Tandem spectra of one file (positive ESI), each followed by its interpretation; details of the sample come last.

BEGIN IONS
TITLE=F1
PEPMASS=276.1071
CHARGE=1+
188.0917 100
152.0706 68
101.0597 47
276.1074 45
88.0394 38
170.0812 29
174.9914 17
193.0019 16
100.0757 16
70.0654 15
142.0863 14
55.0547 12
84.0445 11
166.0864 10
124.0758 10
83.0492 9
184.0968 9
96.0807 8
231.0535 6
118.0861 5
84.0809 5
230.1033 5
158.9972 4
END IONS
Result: Composition C11H18NO7+; not identified further. Class: Carboxylic acids and derivatives. Estimated probability 0.99. Eluted at 21 s.
Assigned peaks: 55.0547 C4H7+; 70.0654 C4H8N+; 83.0492 C5H7O+; 84.0445 C4H6NO+; 84.0809 C5H10N+; 88.0394 C3H6NO2+; 96.0807 C6H10N+; 100.0757 C5H10NO+; 101.0597 C5H9O2+; 118.0861 C5H12NO2+; 124.0758 C7H10NO+; 142.0863 C7H12NO2+; 152.0706 C8H10NO2+; 166.0864 C9H12NO2+; 170.0812 C8H12NO3+; 184.0968 C9H14NO3+ (loss of C2H4O4); 188.0917 C8H14NO4+ (loss of C3H4O3); 230.1033 C10H16NO5+ (loss of CH2O2); 276.1074 C11H18NO7+ (precursor)

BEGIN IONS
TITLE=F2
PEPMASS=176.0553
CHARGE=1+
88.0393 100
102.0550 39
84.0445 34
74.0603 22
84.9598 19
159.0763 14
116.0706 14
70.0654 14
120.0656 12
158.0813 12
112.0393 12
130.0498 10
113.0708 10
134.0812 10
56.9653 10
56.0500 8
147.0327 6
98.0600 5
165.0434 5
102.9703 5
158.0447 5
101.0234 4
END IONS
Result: C6H10NO5+; most likely C6H9NO5 as [M+H]+. No structure assigned. Class: Carboxylic acids and derivatives. Estimated probability 0.91. Eluted at 22 s.
Assigned peaks: 56.0500 C3H6N+; 70.0654 C4H8N+; 74.0603 C3H8NO+; 84.0445 C4H6NO+ (loss of C2H4O4); 88.0393 C3H6NO2+ (loss of C3H4O3); 98.0600 C5H8NO+ (loss of CH2O4); 101.0234 C4H5O3+ (loss of C2H5NO2); 102.0550 C4H8NO2+ (loss of C2H2O3); 112.0393 C5H6NO2+ (loss of CH2O2 + H2O); 120.0656 C4H10NO3+ (loss of C2O2); 130.0498 C5H8NO3+ (loss of CH2O2); 158.0447 C6H8NO4+ (loss of H2O)

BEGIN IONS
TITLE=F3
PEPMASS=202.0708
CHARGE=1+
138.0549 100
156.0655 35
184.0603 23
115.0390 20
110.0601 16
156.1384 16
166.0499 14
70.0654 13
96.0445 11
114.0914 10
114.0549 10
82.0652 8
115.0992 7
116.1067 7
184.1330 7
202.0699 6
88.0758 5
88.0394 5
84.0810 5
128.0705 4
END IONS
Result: C8H12NO5+; most likely C8H11NO5 as [M+H]+. No structure assigned. Class: Carboxylic acids and derivatives. Estimated probability 0.80. Eluted at 27 s.
Assigned peaks: 70.0654 C4H8N+; 82.0652 C5H8N+; 84.0810 C5H10N+; 88.0394 C3H6NO2+; 88.0758 C4H10NO+; 96.0445 C5H6NO+; 110.0601 C6H8NO+ (loss of C2H4O4); 114.0549 C5H8NO2+ (loss of C3H4O3); 114.0914 C6H12NO+ (loss of C2O4); 115.0390 C5H7O3+ (loss of C3H5NO2); 128.0705 C6H10NO2+ (loss of C2H2O3); 138.0549 C7H8NO2+ (loss of CH2O2 + H2O); 156.0655 C7H10NO3+ (loss of CH2O2); 166.0499 C8H8NO3+ (loss of 2 H2O); 184.0603 C8H10NO4+ (loss of H2O); 202.0699 C8H12NO5+ (precursor)

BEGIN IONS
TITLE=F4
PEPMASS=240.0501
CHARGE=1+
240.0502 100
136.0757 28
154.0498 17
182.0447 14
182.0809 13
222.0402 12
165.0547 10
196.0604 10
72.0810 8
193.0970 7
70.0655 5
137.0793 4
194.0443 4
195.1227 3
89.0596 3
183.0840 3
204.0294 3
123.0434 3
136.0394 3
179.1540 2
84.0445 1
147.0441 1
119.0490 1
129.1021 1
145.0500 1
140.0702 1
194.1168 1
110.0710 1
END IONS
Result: C10H10NO6+; most likely C10H9NO6 as [M+H]+. No structure assigned. Estimated probability 0.84. Eluted at 27 s.
Assigned peaks: 84.0445 C4H6NO+; 119.0490 C8H7O+; 123.0434 C7H7O2+; 136.0394 C7H6NO2+; 140.0702 C7H10NO2+ (loss of C3O4); 147.0441 C9H7O2+ (loss of CH3NO4); 154.0498 C7H8NO3+ (loss of C3H2O3); 165.0547 C9H9O3+ (loss of CHNO3); 182.0447 C8H8NO4+ (loss of C2H2O2); 194.0443 C9H8NO4+ (loss of CH2O2); 196.0604 C9H10NO4+ (loss of CO2); 204.0294 C10H6NO4+ (loss of 2 H2O); 222.0402 C10H8NO5+ (loss of H2O); 240.0502 C10H10NO6+ (precursor)

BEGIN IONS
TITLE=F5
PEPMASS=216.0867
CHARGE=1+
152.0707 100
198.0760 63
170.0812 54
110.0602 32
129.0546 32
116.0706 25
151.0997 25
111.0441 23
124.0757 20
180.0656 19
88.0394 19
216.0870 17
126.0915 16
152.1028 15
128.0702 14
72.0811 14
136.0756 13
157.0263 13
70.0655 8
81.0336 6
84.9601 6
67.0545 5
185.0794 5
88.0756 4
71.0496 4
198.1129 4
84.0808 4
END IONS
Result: C9H14NO5+; most likely C9H13NO5 as [M+H]+. No structure assigned. Estimated probability 0.72. Eluted at 37 s.
Assigned peaks: 67.0545 C5H7+; 70.0655 C4H8N+; 71.0496 C4H7O+; 72.0811 C4H10N+; 81.0336 C5H5O+; 84.0808 C5H10N+; 88.0394 C3H6NO2+; 88.0756 C4H10NO+; 110.0602 C6H8NO+; 111.0441 C6H7O2+; 116.0706 C5H10NO2+; 124.0757 C7H10NO+ (loss of C2H4O4); 126.0915 C7H12NO+ (loss of C2H2O4); 128.0702 C6H10NO2+ (loss of C3H4O3); 129.0546 C6H9O3+ (loss of C3H5NO2); 136.0756 C8H10NO+ (loss of CH4O4); 152.0707 C8H10NO2+ (loss of CH2O2 + H2O); 170.0812 C8H12NO3+ (loss of CH2O2); 180.0656 C9H10NO3+ (loss of 2 H2O); 198.0760 C9H12NO4+ (loss of H2O); 216.0870 C9H14NO5+ (precursor)

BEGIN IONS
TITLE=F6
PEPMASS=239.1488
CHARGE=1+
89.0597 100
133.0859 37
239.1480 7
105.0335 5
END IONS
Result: Composition C10H23O6+; not identified further. Class: Organooxygen compounds. Possibly formed in the source. Estimated probability 1.00. Eluted at 41 s.
Assigned peaks: 89.0597 C4H9O2+; 105.0335 C7H5O+; 133.0859 C6H13O3+; 239.1480 C10H23O6+ (precursor)

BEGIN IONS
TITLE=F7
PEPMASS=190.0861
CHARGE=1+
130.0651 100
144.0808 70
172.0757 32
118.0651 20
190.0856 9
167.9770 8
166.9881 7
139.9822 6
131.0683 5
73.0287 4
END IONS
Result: C11H12NO2+; most likely C11H11NO2 as [M+H]+. No structure assigned. Class: Indoles and derivatives. Estimated probability 0.90. Eluted at 47 s.
Assigned peaks: 73.0287 C3H5O2+; 118.0651 C8H8N+ (loss of C3H4O2); 130.0651 C9H8N+ (loss of C2H4O2); 144.0808 C10H10N+ (loss of CH2O2); 172.0757 C11H10NO+ (loss of H2O); 190.0856 C11H12NO2+ (precursor)
Structure candidates for C11H11NO2 [M+H]+, most likely first: 2-hydroxy-3-(1H-indol-3-yl)propanal, O=CC(O)Cc1c[nH]c2ccccc12 (25%); 2-hydroxy-3-(1H-indol-2-yl)propanal, O=CC(O)Cc1cc2ccccc2[nH]1 (5%); other (70%)

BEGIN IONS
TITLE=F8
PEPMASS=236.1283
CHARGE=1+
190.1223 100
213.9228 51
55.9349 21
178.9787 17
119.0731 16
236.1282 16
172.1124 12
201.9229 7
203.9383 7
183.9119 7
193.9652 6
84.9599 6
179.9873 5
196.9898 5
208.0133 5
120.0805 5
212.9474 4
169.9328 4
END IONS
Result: C13H18NO3+; most likely C13H17NO3 as [M+H]+. No structure assigned. Class: Carboxylic acids and derivatives. Estimated probability 0.95. Eluted at 52 s.
Assigned peaks: 119.0731 C8H9N+•; 120.0805 C8H10N+; 172.1124 C12H14N+ (loss of CH2O2 + H2O); 190.1223 C12H16NO+ (loss of CH2O2); 236.1282 C13H18NO3+ (precursor)
Structure candidates for C13H17NO3 [M+H]+, most likely first: CC(=O)C(C)NC(Cc1ccccc1)C(=O)O (in silico) (11%); other (89%)

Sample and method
Organism or sample type: Homo sapiens
MS platform: Q Exactive
Extract: 80% methanol
Material: saliva
Time: 10:00 h
Study: SEED - Saliva Dataset
